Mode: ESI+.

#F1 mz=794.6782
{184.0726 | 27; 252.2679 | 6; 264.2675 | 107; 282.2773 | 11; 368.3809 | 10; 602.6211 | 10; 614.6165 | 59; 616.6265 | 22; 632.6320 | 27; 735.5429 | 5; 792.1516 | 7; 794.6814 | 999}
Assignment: Assigned ions: 632.6320 C42H82NO2+, 602.6211 C41H80NO+, 282.2773 C18H36NO+, 264.2675 C18H34N+, 252.2679 C17H34N+. Ion C48H92NO7+, likely [M+H-H2O]+ of C48H93NO8; structure open. (p = 0.97). RT = 505 s

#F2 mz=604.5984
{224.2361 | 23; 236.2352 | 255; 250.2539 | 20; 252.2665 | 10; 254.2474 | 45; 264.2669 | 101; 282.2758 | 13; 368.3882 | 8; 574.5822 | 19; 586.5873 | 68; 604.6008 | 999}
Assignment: Lipid: Cer 40:1;O2 (C40H79NO3, [M+H-H2O]+). Sum composition; the individual chains are not resolved. RT = 513 s

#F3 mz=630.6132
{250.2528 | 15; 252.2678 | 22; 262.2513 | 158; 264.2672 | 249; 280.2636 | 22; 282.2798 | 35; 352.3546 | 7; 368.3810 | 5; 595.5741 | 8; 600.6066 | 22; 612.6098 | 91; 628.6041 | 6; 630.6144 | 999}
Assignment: Ion formula C42H80NO2+; adduct and structure open. Likely class: Sphingolipids. (p = 1.00). RT = 513 s

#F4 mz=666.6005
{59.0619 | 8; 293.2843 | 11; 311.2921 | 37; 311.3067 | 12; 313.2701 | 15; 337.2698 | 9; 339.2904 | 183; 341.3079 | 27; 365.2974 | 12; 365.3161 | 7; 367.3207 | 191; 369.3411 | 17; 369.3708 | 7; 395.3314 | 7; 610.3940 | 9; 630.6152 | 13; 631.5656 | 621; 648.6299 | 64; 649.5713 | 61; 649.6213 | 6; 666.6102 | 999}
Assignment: Head-group and chain ions give diacylglycerol: DG 18:1_20:1, C41H76O5, [M+NH4]+. RT = 514 s

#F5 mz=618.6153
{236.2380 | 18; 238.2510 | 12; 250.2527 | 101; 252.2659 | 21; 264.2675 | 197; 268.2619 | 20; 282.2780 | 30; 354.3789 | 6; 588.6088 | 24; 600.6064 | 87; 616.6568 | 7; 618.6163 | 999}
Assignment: Ion formula C41H80NO2+; adduct and structure open. (p = 1.00). RT = 526 s

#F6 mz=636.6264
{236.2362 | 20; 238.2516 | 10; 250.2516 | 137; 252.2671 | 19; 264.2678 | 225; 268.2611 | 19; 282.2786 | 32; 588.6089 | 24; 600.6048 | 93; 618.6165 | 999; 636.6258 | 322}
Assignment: Ion formula C41H82NO3+; adduct and structure open. Likely class: Sphingolipids. (p = 1.00). RT = 527 s

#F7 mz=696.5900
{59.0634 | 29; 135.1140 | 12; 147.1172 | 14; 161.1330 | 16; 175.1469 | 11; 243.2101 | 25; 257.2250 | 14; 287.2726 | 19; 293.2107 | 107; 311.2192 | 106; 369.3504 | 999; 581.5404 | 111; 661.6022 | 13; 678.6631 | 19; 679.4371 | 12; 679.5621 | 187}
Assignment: Ion C45H78NO4+, likely [M+NH4]+ of C45H74O4; structure open. Likely class: Steroids and steroid derivatives. (p = 0.99). RT = 529 s

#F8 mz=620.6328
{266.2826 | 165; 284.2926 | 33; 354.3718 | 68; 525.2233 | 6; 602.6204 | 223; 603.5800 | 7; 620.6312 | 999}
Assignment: Main product ions: 602.6204 C41H80NO+, 266.2826 C18H36N+. Ion formula C41H82NO2+; adduct and structure open. Likely class: Sphingolipids. (p = 1.00). RT = 531 s

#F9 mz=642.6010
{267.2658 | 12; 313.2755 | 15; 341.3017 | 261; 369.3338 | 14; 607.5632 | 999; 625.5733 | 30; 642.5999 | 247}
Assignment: DG 18:0_18:0, C39H76O5, [M+NH4]+; diacylglycerol by its class-specific fragments. The spectrum gives chain length, not branching or attachment site. RT = 533 s

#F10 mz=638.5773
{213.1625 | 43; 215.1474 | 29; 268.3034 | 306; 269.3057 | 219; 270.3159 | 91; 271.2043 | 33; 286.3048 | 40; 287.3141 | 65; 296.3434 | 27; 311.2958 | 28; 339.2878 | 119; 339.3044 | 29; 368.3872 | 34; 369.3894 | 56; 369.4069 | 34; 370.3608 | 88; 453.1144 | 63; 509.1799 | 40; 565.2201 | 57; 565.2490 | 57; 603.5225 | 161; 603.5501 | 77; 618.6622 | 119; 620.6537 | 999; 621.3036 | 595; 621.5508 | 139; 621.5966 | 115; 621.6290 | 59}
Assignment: Unknown. RT = 558 s

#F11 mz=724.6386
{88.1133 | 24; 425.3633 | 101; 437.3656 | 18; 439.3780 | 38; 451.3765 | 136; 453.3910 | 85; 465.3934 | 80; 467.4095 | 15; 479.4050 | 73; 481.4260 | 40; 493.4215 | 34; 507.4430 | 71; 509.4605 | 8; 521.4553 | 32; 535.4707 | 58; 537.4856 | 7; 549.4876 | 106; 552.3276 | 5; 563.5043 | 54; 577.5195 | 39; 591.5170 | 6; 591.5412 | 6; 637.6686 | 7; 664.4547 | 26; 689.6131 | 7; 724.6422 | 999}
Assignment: Peaks explained: 549.4876 C35H65O4+, 451.3765 C28H51O4+, 425.3633 C26H49O4+. Ion formula C44H86NO6+; adduct and structure open. Likely class: Glycerolipids. (p = 1.00). RT = 561 s

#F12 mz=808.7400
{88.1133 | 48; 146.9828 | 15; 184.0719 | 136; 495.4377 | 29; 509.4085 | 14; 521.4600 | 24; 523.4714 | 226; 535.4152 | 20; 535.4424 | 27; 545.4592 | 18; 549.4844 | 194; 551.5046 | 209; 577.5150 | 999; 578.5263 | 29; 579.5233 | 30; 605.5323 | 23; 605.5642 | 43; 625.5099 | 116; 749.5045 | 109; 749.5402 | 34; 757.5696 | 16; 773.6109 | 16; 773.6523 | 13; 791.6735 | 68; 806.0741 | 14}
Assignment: Fragment formulas: 551.5046 C35H67O4+, 549.4844 C35H65O4+, 523.4714 C33H63O4+. triacylglycerol; TG 47:1; C50H94O6; [M+NH4]+. Sum composition; the individual chains are not resolved. RT = 575 s

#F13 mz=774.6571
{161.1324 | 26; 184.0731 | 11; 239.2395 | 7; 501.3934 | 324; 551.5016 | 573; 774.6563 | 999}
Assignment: Main product ions: 551.5016 C35H67O4+, 501.3934 C32H53O4+, 161.1324 C12H17+. Ion C48H88NO6+, likely [M+NH4]+ of C48H84O6; structure open. Likely class: Glycerolipids. (p = 0.95). RT = 576 s.
Structure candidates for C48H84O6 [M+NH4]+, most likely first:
CCCCCCCCCCCCCCCC(=O)OCC(COC(=O)CCCCCCCCCCCCCCC)OC(=O)C(C)c1ccc(CC(C)C)cc1 (0.30)
CCCCCCCCCCCCCCCC(=O)OCC(COC(=O)C(C)c1ccc(CC(C)C)cc1)OC(=O)CCCCCCCCCCCCCCC (in silico) (0.05)
other (0.65)

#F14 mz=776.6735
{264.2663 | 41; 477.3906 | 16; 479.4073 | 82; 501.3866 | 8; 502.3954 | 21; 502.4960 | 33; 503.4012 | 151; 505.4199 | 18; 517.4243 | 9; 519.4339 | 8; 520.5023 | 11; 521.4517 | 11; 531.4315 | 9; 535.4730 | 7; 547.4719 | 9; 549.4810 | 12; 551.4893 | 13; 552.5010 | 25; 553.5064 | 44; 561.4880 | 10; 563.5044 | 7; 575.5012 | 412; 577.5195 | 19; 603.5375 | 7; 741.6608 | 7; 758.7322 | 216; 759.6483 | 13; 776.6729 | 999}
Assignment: Main product ions: 575.5012 C37H67O4+, 502.4960 C34H64NO+, 479.4073 C30H55O4+. Ion C48H90NO6+, likely [M+NH4]+ of C48H86O6; structure open. Likely class: Glycerolipids. (p = 0.95). RT = 576 s

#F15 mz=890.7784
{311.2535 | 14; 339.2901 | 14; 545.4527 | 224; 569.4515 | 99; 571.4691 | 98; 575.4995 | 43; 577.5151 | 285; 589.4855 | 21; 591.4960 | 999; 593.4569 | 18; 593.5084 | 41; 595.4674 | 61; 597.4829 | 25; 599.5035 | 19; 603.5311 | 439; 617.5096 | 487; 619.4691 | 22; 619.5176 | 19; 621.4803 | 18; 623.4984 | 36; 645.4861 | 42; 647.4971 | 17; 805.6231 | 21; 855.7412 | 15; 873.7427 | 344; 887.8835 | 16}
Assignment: Ion C55H104NO7+, likely [M+NH4]+ of C55H100O7; structure open. Likely class: Glycerolipids. (p = 0.99). RT = 577 s

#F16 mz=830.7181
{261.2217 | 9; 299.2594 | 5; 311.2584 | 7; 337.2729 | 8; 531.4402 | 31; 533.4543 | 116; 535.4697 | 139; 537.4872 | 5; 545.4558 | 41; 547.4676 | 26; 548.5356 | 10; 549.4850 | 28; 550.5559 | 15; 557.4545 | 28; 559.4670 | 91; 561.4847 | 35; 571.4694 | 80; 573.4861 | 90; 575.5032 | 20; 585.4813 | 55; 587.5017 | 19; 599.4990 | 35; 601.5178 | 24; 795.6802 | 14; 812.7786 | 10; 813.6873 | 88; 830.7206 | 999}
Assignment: Ion formula C52H96NO6+; adduct and structure open. Likely class: Glycerolipids. (p = 0.99). RT = 592 s

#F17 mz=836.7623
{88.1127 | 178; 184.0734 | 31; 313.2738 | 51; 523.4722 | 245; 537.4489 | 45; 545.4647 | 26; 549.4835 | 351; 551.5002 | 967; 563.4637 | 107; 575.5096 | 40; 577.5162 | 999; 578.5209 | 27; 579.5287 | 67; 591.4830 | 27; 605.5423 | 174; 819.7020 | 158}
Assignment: Fragment formulas: 577.5162 C37H69O4+, 551.5002 C35H67O4+. Ion formula C52H102NO6+; adduct and structure open. Likely class: Glycerolipids. (p = 0.99). RT = 592 s

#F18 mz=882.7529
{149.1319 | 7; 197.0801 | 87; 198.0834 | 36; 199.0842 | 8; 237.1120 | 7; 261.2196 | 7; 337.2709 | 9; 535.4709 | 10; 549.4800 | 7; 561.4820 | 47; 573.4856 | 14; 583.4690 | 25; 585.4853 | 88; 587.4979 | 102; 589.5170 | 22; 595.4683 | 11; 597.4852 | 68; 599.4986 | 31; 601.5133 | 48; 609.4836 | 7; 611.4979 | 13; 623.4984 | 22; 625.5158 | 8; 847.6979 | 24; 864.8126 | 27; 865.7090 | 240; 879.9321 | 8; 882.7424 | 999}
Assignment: Assigned ions: 585.4853 C38H65O4+, 197.0801 C10H13O4+. Level 3: TG 53:6 | C56H96O6 | [M+NH4]+. RT = 600 s

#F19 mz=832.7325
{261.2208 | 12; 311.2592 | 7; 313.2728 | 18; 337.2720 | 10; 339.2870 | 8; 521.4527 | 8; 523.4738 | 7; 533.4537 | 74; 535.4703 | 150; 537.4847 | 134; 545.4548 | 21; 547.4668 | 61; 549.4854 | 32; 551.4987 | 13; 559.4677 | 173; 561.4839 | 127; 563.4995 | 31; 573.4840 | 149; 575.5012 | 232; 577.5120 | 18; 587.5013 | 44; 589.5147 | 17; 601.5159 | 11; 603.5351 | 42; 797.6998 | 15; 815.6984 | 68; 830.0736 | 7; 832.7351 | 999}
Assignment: Ion formula C52H98NO6+; adduct and structure open. Likely class: Glycerolipids. (p = 1.00). RT = 607 s

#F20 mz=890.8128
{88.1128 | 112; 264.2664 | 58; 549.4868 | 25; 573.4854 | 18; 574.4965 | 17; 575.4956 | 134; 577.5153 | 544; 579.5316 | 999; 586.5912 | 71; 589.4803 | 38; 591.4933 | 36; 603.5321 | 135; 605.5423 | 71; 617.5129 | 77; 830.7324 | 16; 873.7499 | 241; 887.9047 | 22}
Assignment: Ion formula C56H108NO6+; adduct and structure open. Likely class: Glycerolipids. (p = 0.98). RT = 612 s

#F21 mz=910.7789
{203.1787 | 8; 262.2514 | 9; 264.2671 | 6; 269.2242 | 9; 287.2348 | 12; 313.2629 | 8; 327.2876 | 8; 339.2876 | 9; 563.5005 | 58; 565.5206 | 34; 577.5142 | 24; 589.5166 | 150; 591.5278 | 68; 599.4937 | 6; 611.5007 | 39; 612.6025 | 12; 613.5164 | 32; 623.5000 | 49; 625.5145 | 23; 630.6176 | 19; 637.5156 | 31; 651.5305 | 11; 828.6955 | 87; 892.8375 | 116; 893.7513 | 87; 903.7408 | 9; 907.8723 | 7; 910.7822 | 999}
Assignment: Assigned ions: 623.5000 C41H67O4+, 613.5164 C40H69O4+, 611.5007 C40H67O4+, 589.5166 C38H69O4+, 565.5206 C36H69O4+, 563.5005 C36H67O4+. triacylglycerol; TG 55:6; C58H100O6; [M+NH4]+. Sum composition; the individual chains are not resolved. RT = 620 s

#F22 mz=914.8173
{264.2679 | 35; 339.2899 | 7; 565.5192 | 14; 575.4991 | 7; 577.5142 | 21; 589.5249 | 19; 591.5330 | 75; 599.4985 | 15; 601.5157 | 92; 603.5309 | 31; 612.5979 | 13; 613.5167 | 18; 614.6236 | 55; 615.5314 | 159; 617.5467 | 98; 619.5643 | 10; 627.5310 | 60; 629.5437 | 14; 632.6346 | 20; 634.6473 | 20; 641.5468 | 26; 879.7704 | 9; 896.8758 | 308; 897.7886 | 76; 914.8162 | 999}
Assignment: triacylglycerol; TG 55:4; C58H104O6; [M+NH4]+. Sum composition; the individual chains are not resolved. RT = 637 s

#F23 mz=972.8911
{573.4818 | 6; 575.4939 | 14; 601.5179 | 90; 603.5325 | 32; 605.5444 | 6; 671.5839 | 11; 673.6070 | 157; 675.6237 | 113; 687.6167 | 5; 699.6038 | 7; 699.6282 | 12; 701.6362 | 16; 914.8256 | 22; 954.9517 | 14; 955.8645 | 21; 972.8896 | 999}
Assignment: Level 3: TG 59:3 | C62H114O6 | [M+NH4]+. RT = 676 s

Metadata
Study design: Serum from people with fatty liver disease (NAFLD/NASH) was collected at baseline and after 1 and 12 months of subcutaneous leptin treatment. The study asks how the serum metabolome changes during leptin administration.
This injection: run type: pooled QC; method: positive mode QTOF
Study: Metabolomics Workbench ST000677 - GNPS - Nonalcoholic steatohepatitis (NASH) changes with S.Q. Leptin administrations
